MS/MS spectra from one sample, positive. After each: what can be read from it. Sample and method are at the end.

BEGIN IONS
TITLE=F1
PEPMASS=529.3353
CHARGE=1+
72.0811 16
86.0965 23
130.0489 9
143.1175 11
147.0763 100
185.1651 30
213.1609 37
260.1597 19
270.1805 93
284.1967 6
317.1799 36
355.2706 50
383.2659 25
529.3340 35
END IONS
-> Ion C24H45N6O7+, likely [M+H]+ of C24H44N6O7; structure open. Estimated probability 0.90.
Fragment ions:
- 72.0811 C4H10N+
- 86.0965 C5H12N+
- 130.0489 C5H8NO3+
- 143.1175 C7H15N2O+
- 147.0763 C5H11N2O3+
- 185.1651 C10H21N2O+
- 260.1597 C11H22N3O4+
- 270.1805 C13H24N3O3+
- 284.1967 C14H26N3O3+
- 355.2706 C18H35N4O3+
- 529.3340 precursor

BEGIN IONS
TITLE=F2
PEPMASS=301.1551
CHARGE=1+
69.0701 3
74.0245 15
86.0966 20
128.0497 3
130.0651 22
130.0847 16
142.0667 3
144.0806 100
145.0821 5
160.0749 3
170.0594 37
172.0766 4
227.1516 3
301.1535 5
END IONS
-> Ion formula C17H21N2O3+; adduct and structure open. Estimated probability 0.99.
Fragment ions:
- 74.0245 C2H4NO2+
- 86.0966 C5H12N+
- 130.0651 C9H8N+
- 144.0806 C10H10N+
- 170.0594 C11H8NO+
- 301.1535 precursor

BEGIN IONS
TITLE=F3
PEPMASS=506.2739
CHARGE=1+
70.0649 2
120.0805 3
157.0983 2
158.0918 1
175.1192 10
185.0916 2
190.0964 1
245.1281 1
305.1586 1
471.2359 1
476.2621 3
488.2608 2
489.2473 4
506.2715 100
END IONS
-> Ion C23H36N7O6+, likely [M+H]+ of C23H35N7O6; structure open. Estimated probability 0.99.
Fragment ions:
- 70.0649 C4H8N+
- 120.0805 C8H10N+
- 158.0918 C6H12N3O2+
- 175.1192 C6H15N4O2+
- 185.0916 C8H13N2O3+
- 190.0964 C10H12N3O+
- 245.1281 C14H17N2O2+
- 471.2359 C23H31N6O5+ (H2O + NH3 lost)
- 476.2621 C22H34N7O5+ (CH2O lost)
- 488.2608 C23H34N7O5+ (H2O lost)
- 506.2715 precursor
Structure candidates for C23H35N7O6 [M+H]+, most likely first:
- N=C(N)NCCCC(NC(=O)C(Cc1ccccc1)NC(=O)C1CCCN1C(=O)C(N)CO)C(=O)O (in silico) 0.18
- not listed 0.82

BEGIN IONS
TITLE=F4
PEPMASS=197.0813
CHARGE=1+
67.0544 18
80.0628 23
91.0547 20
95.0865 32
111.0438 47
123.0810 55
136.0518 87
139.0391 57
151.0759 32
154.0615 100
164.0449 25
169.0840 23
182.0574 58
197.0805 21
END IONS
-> Ion C10H13O4+, likely [M+H]+ of C10H12O4; structure open. Estimated probability 0.96.
Fragment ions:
- 67.0544 C5H7+
- 91.0547 C7H7+
- 111.0438 C6H7O2+ (C4H6O2 lost)
- 123.0810 C8H11O+ (C2H2O3 lost)
- 136.0518 C8H8O2+•
- 139.0391 C7H7O3+ (C3H6O lost)
- 151.0759 C9H11O2+ (CH2O2 lost)
- 154.0615 C8H10O3+•
- 182.0574 C9H10O4+•
- 197.0805 precursor
Structure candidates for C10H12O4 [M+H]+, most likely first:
- 2,6-dimethoxy-3,5-dimethylcyclohexa-2,5-diene-1,4-dione, COC1=C(C)C(=O)C(C)=C(OC)C1=O 0.06
- 4,5-dimethoxy-3,6-dimethylcyclohexa-3,5-diene-1,2-dione, COC1=C(C)C(=O)C(=O)C(C)=C1OC 0.04
- not listed 0.90

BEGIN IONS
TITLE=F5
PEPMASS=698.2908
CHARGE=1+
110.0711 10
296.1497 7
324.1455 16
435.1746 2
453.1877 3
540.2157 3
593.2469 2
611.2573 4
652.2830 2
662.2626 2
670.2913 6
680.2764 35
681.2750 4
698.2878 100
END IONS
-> Ion C31H40N9O10+, likely [M+H]+ of C31H39N9O10; structure open. Class: Carboxylic acids and derivatives. Estimated probability 0.92.
Fragment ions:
- 110.0711 C5H8N3+
- 324.1455 C17H18N5O2+
- 540.2157 C20H30N9O9+
- 593.2469 C28H33N8O7+
- 611.2573 C28H35N8O8+ (C3H5NO2 lost)
- 652.2830 C30H38N9O8+ (CH2O2 lost)
- 670.2913 C30H40N9O9+ (CO lost)
- 680.2764 C31H38N9O9+ (H2O lost)
- 698.2878 precursor
Structure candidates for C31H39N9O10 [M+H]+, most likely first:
- CC1NC(=O)C(CO)NC(=O)C(Cc2cnc[nH]2)NC(=O)C(Cc2c[nH]c3ccccc23)NC(=O)C(CCC(=O)O)NC(=O)C(CO)NC1=O (in silico) 0.05
- CC1NC(=O)C(CO)NC(=O)C(CCC(=O)O)NC(=O)C(Cc2c[nH]c3ccccc23)NC(=O)C(Cc2cnc[nH]2)NC(=O)C(CO)NC1=O (in silico) 0.05
- not listed 0.90

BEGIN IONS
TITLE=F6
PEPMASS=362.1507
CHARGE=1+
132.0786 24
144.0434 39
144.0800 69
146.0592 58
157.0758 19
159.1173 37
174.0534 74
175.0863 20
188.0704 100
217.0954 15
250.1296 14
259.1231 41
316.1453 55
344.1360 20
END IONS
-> Ion C21H20N3O3+, likely [M+H]+ of C21H19N3O3; structure open. Estimated probability 0.95.
Fragment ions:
- 144.0434 C9H6NO+
- 144.0800 C10H10N+
- 146.0592 C9H8NO+
- 157.0758 C10H9N2+
- 159.1173 C12H15+
- 175.0863 C10H11N2O+
- 188.0704 C11H10NO2+
- 259.1231 C18H15N2+
Structure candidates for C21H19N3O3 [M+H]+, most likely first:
- Indole-3-acetyl-L-tryptophan, O=C(Cc1c[nH]c2ccccc12)NC(Cc1c[nH]c2ccccc12)C(=O)O 0.17
- O=C(CNC(Cc1c[nH]c2ccccc12)C(=O)O)c1c[nH]c2ccccc12 (in silico) 0.06
- not listed 0.77

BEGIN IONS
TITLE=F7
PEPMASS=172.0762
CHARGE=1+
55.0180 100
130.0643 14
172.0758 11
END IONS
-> Ion formula C11H10NO+; adduct and structure open. Estimated probability 1.00.
Fragment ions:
- 55.0180 C3H3O+
- 130.0643 C9H8N+ (C2H2O lost)
- 172.0758 precursor
Structure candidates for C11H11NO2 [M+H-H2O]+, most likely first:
- Indole-3-propionic acid, O=C(O)CCc1c[nH]c2ccccc12 0.30
- not listed 0.70

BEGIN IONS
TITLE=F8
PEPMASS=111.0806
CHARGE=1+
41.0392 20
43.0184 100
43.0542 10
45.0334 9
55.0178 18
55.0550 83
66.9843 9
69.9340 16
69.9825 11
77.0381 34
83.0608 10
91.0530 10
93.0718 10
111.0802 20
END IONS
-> Ion C7H11O+, likely [M+H]+ of C7H10O; structure open. Estimated probability 0.92.
Fragment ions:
- 41.0392 C3H5+ (C4H6O lost)
- 43.0184 C2H3O+ (C5H8 lost)
- 43.0542 C3H7+ (C4H4O lost)
- 45.0334 C2H5O+ (C5H6 lost)
- 55.0178 C3H3O+ (C4H8 lost)
- 55.0550 C4H7+ (C3H4O lost)
- 77.0381 C6H5+ (CH6O lost)
- 111.0802 precursor

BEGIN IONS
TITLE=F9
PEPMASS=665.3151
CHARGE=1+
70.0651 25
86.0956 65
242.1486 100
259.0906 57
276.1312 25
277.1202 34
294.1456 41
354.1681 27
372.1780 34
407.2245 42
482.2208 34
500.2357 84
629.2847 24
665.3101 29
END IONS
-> Ion C30H45N6O11+, likely [M+H]+ of C30H44N6O11; structure open. Estimated probability 0.90.
Fragment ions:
- 70.0651 C4H8N+
- 86.0956 C5H12N+
- 242.1486 C9H18N6O2+•
- 259.0906 C8H13N5O5+•
- 277.1202 C15H13N6+
- 294.1456 C16H22O5+•
- 407.2245 C15H31N6O7+
- 482.2208 C18H34N4O11+•
- 665.3101 precursor
Structure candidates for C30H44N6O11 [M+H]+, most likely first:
- CC(C)CC(NC(=O)C(CCC(=O)O)NC(=O)C(N)CCC(=O)O)C(=O)NC(CCC(N)=O)C(=O)NC(Cc1ccccc1)C(=O)O (in silico) 0.22
- not listed 0.78

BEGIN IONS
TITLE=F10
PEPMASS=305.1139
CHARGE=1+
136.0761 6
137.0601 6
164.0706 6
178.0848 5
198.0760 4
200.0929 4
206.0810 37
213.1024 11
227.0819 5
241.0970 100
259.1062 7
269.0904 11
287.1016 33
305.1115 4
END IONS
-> Ion C15H17N2O5+, likely [M+H]+ of C15H16N2O5; structure open. Estimated probability 0.77.
Fragment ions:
- 136.0761 C8H10NO+
- 137.0601 C8H9O2+
- 164.0706 C9H10NO2+
- 206.0810 C11H12NO3+ (C4H5NO2 lost)
- 213.1024 C13H13N2O+ (C2H4O4 lost)
- 227.0819 C13H11N2O2+ (C2H6O3 lost)
- 241.0970 C14H13N2O2+ (CH2O2 + H2O lost)
- 287.1016 C15H15N2O4+ (H2O lost)
- 305.1115 precursor

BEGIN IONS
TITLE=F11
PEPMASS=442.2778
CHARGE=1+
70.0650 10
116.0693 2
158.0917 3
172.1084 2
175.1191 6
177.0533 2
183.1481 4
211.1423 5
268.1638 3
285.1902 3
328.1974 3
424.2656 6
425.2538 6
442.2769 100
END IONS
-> Ion C19H36N7O5+, likely [M+H]+ of C19H35N7O5; structure open. Class: Polypeptides. Estimated probability 0.95.
Fragment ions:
- 70.0650 C4H8N+
- 158.0917 C6H12N3O2+
- 172.1084 C7H14N3O2+
- 175.1191 C6H15N4O2+
- 177.0533 C8H7N3O2+•
- 183.1481 C10H19N2O+
- 211.1423 C9H17N5O+•
- 268.1638 C11H20N6O2+•
- 285.1902 C11H23N7O2+•
- 328.1974 C14H26N5O4+
- 424.2656 C19H34N7O4+ (H2O lost)
- 442.2769 precursor

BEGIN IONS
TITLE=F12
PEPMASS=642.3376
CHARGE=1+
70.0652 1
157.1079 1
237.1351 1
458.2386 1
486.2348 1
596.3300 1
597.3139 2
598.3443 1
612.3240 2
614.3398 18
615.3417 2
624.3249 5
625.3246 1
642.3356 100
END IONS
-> Ion C36H42F2N7O2+; neutral C36H41F2N7O2, RDBE 19; structure open.
Fragment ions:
- 70.0652 C4H8N+
- 458.2386 C29H30F2N3+
- 596.3300 C35H40F2N7+ (CH2O2 lost)
- 597.3139 C35H39F2N6O+ (CH3NO lost)
- 598.3443 C35H42F2N7+ (CO2 lost)
- 612.3240 C35H40F2N7O+ (CH2O lost)
- 614.3398 C35H42F2N7O+ (CO lost)
- 624.3249 C36H40F2N7O+ (H2O lost)
- 642.3356 precursor

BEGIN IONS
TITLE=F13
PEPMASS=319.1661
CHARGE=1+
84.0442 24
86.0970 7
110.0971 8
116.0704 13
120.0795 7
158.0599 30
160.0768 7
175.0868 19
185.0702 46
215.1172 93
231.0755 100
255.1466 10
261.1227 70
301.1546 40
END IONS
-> Ion C17H23N2O4+, likely [M+H]+ of C17H22N2O4; structure open. Estimated probability 0.75.
Fragment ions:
- 84.0442 C4H6NO+
- 86.0970 C5H12N+
- 110.0971 C7H12N+
- 116.0704 C5H10NO2+
- 158.0599 C10H8NO+
- 175.0868 C10H11N2O+
- 185.0702 C11H9N2O+
- 215.1172 C13H15N2O+
- 231.0755 C12H11N2O3+ (C5H12O lost)
- 255.1466 C13H21NO4+•
- 261.1227 C14H17N2O3+ (C3H6O lost)
- 301.1546 C17H21N2O3+ (H2O lost)

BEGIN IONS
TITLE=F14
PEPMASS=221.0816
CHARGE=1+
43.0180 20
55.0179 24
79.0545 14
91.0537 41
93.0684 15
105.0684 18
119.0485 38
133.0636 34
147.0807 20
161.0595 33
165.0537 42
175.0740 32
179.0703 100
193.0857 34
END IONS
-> Ion formula C12H13O4+; adduct and structure open. Estimated probability 0.99.
Fragment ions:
- 43.0180 C2H3O+
- 55.0179 C3H3O+
- 79.0545 C6H7+
- 91.0537 C7H7+
- 119.0485 C8H7O+
- 147.0807 C10H11O+ (C2H2O3 lost)
- 161.0595 C10H9O2+ (C2H4O2 lost)
- 165.0537 C9H9O3+ (C3H4O lost)
- 179.0703 C10H11O3+ (C2H2O lost)
- 193.0857 C11H13O3+ (CO lost)
Structure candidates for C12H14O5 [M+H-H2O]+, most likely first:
- 3-carboxy-4-methyl-5-propylene-2-furanpropanoic acid, CC=Cc1oc(CCC(=O)O)c(C(=O)O)c1C 0.30
- 3,4-dimethyl-5-carboxyethyl-2-furanacrylic acid, Cc1c(C=CC(=O)O)oc(CCC(=O)O)c1C 0.07
- not listed 0.63

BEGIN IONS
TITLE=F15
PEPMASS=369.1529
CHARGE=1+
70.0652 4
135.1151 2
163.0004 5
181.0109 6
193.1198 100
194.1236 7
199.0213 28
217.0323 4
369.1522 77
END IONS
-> Ion C16H26NaO8+, likely [M+Na]+ of C16H26O8; structure open. Estimated probability 0.95.
Fragment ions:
- 163.0004 C6H4NaO4+
- 181.0109 C6H6NaO5+
- 193.1198 C10H18NaO2+
- 199.0213 C6H8NaO6+
- 369.1522 precursor

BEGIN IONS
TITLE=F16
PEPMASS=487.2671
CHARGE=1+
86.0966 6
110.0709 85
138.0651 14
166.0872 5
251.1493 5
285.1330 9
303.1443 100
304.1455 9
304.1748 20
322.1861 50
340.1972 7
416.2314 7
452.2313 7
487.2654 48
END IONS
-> Ion C24H35N6O5+, likely [M+H]+ of C24H34N6O5; structure open. Class: Polypeptides. Estimated probability 0.95.
Fragment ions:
- 86.0966 C5H12N+
- 110.0709 C5H8N3+
- 138.0651 C6H8N3O+
- 251.1493 C12H19N4O2+
- 303.1443 C15H19N4O3+
- 322.1861 C15H24N5O3+
- 340.1972 C15H26N5O4+
- 487.2654 precursor
Structure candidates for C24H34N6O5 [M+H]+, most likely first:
- CC(C)CC(NC(=O)C(C)N)C(=O)NC(Cc1cnc[nH]1)C(=O)NC(Cc1ccccc1)C(=O)O (in silico) 0.09
- CCC(C)C(NC(=O)C(C)N)C(=O)NC(Cc1cnc[nH]1)C(=O)NC(Cc1ccccc1)C(=O)O (in silico) 0.07
- not listed 0.84

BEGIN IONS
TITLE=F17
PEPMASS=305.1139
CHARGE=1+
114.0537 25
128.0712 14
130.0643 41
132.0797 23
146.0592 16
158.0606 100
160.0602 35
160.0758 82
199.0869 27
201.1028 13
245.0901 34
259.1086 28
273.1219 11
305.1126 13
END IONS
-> Ion C15H17N2O5+, likely [M+H]+ of C15H16N2O5; structure open. Estimated probability 0.92.
Fragment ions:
- 128.0712 C6H10NO2+
- 130.0643 C9H8N+
- 132.0797 C9H10N+
- 146.0592 C9H8NO+
- 158.0606 C10H8NO+
- 160.0602 C6H10NO4+
- 160.0758 C10H10NO+
- 199.0869 C12H11N2O+
- 201.1028 C12H13N2O+
- 305.1126 precursor

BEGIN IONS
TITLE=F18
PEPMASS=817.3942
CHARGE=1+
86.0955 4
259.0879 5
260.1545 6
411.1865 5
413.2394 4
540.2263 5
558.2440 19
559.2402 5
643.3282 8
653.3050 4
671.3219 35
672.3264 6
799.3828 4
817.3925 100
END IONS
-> No annotation.

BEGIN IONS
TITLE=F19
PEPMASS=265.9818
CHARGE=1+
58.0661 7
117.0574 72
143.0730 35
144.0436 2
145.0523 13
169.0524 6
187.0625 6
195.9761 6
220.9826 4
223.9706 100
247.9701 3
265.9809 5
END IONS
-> Ion C11H9BrNO2+, likely [M+H]+ of C11H8BrNO2; structure open. Estimated probability 0.73.
Fragment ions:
- 117.0574 C8H7N+•
- 143.0730 C10H9N+•
- 145.0523 C9H7NO+•
- 195.9761 C8H7BrN+ (C3H2O2 lost)
- 223.9706 C9H7BrNO+ (C2H2O lost)
- 265.9809 precursor

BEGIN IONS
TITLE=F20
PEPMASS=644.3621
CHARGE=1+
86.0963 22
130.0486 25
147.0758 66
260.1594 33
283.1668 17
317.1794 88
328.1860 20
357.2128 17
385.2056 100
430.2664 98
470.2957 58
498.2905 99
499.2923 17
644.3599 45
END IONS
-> Ion C28H50N7O10+, likely [M+H]+ of C28H49N7O10; structure open. Estimated probability 0.97.
Fragment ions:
- 86.0963 C5H12N+
- 147.0758 C5H11N2O3+
- 260.1594 C11H22N3O4+
- 283.1668 C15H19N6+
- 317.1794 C11H23N7O4+•
- 328.1860 C15H26N3O5+
- 357.2128 C16H29N4O5+
- 385.2056 C16H33O10+
- 430.2664 C19H36N5O6+
- 498.2905 C23H40N5O7+
- 644.3599 precursor

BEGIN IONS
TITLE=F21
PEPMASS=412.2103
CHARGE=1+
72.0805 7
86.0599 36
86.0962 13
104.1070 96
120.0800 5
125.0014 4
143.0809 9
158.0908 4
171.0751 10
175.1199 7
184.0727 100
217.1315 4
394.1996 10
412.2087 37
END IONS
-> Ion C17H35NO8P+, likely [M+H]+ of C17H34NO8P; structure open. Estimated probability 0.91.
Fragment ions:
- 72.0805 C4H10N+
- 86.0599 C4H8NO+
- 86.0962 C5H12N+
- 104.1070 C5H14NO+
- 120.0800 C8H10N+
- 184.0727 C5H15NO4P+
- 394.1996 C17H33NO7P+ (H2O lost)
- 412.2087 precursor

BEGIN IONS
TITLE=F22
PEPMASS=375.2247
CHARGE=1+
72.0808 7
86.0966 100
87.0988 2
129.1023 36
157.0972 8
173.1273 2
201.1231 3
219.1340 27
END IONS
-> Ion C16H31N4O6+, likely [M+H]+ of C16H30N4O6; structure open. Estimated probability 1.00.
Fragment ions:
- 72.0808 C4H10N+
- 86.0966 C5H12N+
- 129.1023 C6H13N2O+
- 157.0972 C7H13N2O2+
- 219.1340 C9H19N2O4+
Structure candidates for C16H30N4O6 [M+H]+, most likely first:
- CC(C)CC(NC(=O)C(NC(=O)CN)C(C)C)C(=O)NC(CO)C(=O)O (in silico) 0.06
- CCC(C)C(NC(=O)C(NC(=O)CN)C(C)C)C(=O)NC(CO)C(=O)O (in silico) 0.04
- not listed 0.90

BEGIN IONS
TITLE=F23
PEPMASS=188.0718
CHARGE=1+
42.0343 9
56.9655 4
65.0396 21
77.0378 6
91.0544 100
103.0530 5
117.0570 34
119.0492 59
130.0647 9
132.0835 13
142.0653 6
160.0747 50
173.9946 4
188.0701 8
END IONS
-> Ion formula C11H10NO2+; adduct and structure open. Estimated probability 0.99.
Fragment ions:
- 42.0343 C2H4N+
- 77.0378 C6H5+
- 91.0544 C7H7+ (C4H3NO2 lost)
- 117.0570 C8H7N+•
- 119.0492 C8H7O+ (C3H3NO lost)
- 130.0647 C9H8N+ (C2H2O2 lost)
- 142.0653 C10H8N+ (CH2O2 lost)
- 160.0747 C10H10NO+ (CO lost)
- 188.0701 precursor

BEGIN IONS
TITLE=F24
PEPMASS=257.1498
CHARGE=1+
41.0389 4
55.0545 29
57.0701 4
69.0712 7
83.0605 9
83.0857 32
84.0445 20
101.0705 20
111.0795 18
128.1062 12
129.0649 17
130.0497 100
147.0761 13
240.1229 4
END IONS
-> Ion C12H21N2O4+, likely [M+H]+ of C12H20N2O4; structure open. Class: Carboxylic acids and derivatives. Estimated probability 0.73.
Fragment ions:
- 55.0545 C4H7+
- 57.0701 C4H9+
- 83.0605 C4H7N2+
- 83.0857 C6H11+
- 84.0445 C4H6NO+
- 101.0705 C4H9N2O+
- 111.0795 C7H11O+
- 128.1062 C7H14NO+
- 129.0649 C5H9N2O2+
- 130.0497 C5H8NO3+
- 147.0761 C5H11N2O3+
- 240.1229 C12H18NO4+ (NH3 lost)
Structure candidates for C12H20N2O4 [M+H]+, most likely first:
- N(2)-[(2E)-3-methylhex-2-enoyl]-glutamine, CCCC(C)=CC(=O)NC(CCC(N)=O)C(=O)O 0.17
- 5-amino-2-(hept-2-enoylamino)-5-oxopentanoic acid, CCCCC=CC(=O)NC(CCC(N)=O)C(=O)O (in silico) 0.06
- not listed 0.77

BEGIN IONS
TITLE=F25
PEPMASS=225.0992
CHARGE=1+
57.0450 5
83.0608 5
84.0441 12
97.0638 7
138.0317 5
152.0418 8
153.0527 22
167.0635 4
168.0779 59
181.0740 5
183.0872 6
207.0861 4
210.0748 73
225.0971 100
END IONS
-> Ion C9H13N4O3+, likely [M+H]+ of C9H12N4O3; structure open. Estimated probability 0.94.
Fragment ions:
- 57.0450 C2H5N2+
- 83.0608 C4H7N2+
- 84.0441 C4H6NO+
- 97.0638 C6H9O+
- 153.0527 C6H7N3O2+•
- 183.0872 C7H11N4O2+ (C2H2O lost)
- 210.0748 C8H10N4O3+•
- 225.0971 precursor
Structure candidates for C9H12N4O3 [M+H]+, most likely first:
- Theacrine, Cn1c(=O)c2c(n(C)c1=O)n(C)c(=O)n2C 0.30
- 8-methoxy-1,3,9-trimethylpurine-2,6-dione, COc1nc2c(=O)n(C)c(=O)n(C)c2n1C 0.14
- 8-methoxy-1,3,7-trimethylpurine-2,6-dione, COc1nc2c(c(=O)n(C)c(=O)n2C)n1C 0.10
- 6,8-dimethoxy-3,9-dimethylpurin-2-one, COc1nc(=O)n(C)c2c1nc(OC)n2C 0.04
- not listed 0.42

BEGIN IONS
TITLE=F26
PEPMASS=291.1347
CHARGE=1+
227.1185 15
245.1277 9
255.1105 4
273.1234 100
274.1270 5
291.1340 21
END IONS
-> Ion C15H19N2O4+, likely [M+H]+ of C15H18N2O4; structure open. Estimated probability 0.94.
Fragment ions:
- 227.1185 C14H15N2O+ (CH2O2 + H2O lost)
- 245.1277 C14H17N2O2+ (CH2O2 lost)
- 273.1234 C15H17N2O3+ (H2O lost)
- 291.1340 precursor

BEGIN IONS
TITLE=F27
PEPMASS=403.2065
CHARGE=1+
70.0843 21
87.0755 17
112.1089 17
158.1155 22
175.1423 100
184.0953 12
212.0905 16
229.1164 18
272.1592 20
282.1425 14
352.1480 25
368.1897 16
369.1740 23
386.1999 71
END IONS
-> Unknown.

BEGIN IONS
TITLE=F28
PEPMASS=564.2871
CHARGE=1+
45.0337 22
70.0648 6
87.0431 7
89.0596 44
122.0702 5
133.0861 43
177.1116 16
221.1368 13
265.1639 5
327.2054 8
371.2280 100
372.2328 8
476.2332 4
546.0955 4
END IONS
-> Ion C22H46NO15+, likely [M+NH4]+ of C22H42O15; structure open. Estimated probability 0.94.
Fragment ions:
- 45.0337 C2H5O+
- 87.0431 C4H7O2+
- 89.0596 C4H9O2+
- 133.0861 C6H13O3+
- 177.1116 C8H17O4+
- 265.1639 C12H25O6+
- 371.2280 C16H35O9+
Structure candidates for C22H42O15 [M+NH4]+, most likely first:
- O=C(O)C1OC(OCCOCCOCCOCCOCCOCCOCCOCCO)C(O)C(O)C1O (in silico) 0.16
- not listed 0.84

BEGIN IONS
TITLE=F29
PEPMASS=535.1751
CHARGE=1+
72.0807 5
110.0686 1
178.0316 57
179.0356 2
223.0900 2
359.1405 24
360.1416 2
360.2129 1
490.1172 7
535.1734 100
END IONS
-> Ion C25H31N2O9S+, likely [M+H]+ of C25H30N2O9S; structure open. Class: Benzothiazepines. Estimated probability 0.93.
Fragment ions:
- 72.0807 C4H10N+
- 178.0316 C9H8NOS+
- 359.1405 C16H25NO6S+•
- 490.1172 C23H24NO9S+ (C2H7N lost)
- 535.1734 precursor
Structure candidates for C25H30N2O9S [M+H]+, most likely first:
- CN(C)CCN1C(=O)C(OC2OC(C(=O)O)C(O)C(O)C2O)C(c2ccc(O)cc2)Sc2ccccc21 (in silico) 0.16
- not listed 0.84

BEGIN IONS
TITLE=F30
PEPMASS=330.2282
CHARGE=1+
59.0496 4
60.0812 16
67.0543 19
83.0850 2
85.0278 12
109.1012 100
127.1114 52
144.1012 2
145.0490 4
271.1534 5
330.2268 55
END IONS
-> Ion C17H32NO5+, likely [M+H]+ of C17H31NO5; structure open. Estimated probability 0.90.
Fragment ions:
- 59.0496 C3H7O+
- 60.0812 C3H10N+
- 67.0543 C5H7+
- 85.0278 C4H5O2+
- 109.1012 C8H13+
- 127.1114 C8H15O+
- 271.1534 C14H23O5+ (C3H9N lost)
- 330.2268 precursor

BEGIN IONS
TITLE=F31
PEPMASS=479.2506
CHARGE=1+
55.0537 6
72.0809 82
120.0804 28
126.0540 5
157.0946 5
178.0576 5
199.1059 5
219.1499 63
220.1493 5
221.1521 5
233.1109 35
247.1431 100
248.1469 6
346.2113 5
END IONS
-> Ion C23H35N4O7+, likely [M+H]+ of C23H34N4O7; structure open. Estimated probability 0.96.
Fragment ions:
- 55.0537 C4H7+
- 72.0809 C4H10N+
- 120.0804 C8H10N+
- 126.0540 C6H8NO2+
- 219.1499 C13H19N2O+
- 247.1431 C14H19N2O2+
- 346.2113 C19H28N3O3+
Structure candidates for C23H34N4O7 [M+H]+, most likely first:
- CC(C)C(N)C(=O)NC(Cc1ccccc1)C(=O)NC(C(=O)NC(CC(=O)O)C(=O)O)C(C)C (in silico) 0.14
- not listed 0.86

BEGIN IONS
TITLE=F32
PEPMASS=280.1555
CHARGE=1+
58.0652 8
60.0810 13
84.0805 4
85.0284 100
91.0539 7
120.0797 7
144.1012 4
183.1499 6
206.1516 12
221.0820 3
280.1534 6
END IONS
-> Ion formula C15H22NO4+; adduct and structure open. Estimated probability 1.00.
Fragment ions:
- 58.0652 C3H8N+
- 60.0810 C3H10N+
- 84.0805 C5H10N+
- 85.0284 C4H5O2+
- 91.0539 C7H7+
- 120.0797 C8H10N+
- 144.1012 C7H14NO2+
- 280.1534 precursor
Structure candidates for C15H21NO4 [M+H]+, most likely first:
- Phenylacetyl-carnitine, C[N+](C)(C)CC(CC(=O)[O-])OC(=O)Cc1ccccc1 0.30
- not listed 0.70

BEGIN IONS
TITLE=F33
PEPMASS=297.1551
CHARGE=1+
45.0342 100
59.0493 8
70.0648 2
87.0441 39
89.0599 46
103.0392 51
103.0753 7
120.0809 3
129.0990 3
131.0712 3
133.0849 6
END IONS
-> Ion C12H25O8+, likely [M+H]+ of C12H24O8; structure open. Estimated probability 0.99.
Fragment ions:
- 45.0342 C2H5O+
- 59.0493 C3H7O+
- 87.0441 C4H7O2+
- 89.0599 C4H9O2+
- 103.0392 C4H7O3+
- 103.0753 C5H11O2+
- 133.0849 C6H13O3+

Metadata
Sample origin: Homo sapiens
Acquired on: 6545 Q-TOF LC/MS
Sample metadata: dose: 50 uL injection
Title: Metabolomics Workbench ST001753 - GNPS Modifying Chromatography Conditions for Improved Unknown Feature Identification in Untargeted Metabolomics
Keywords: GNPS
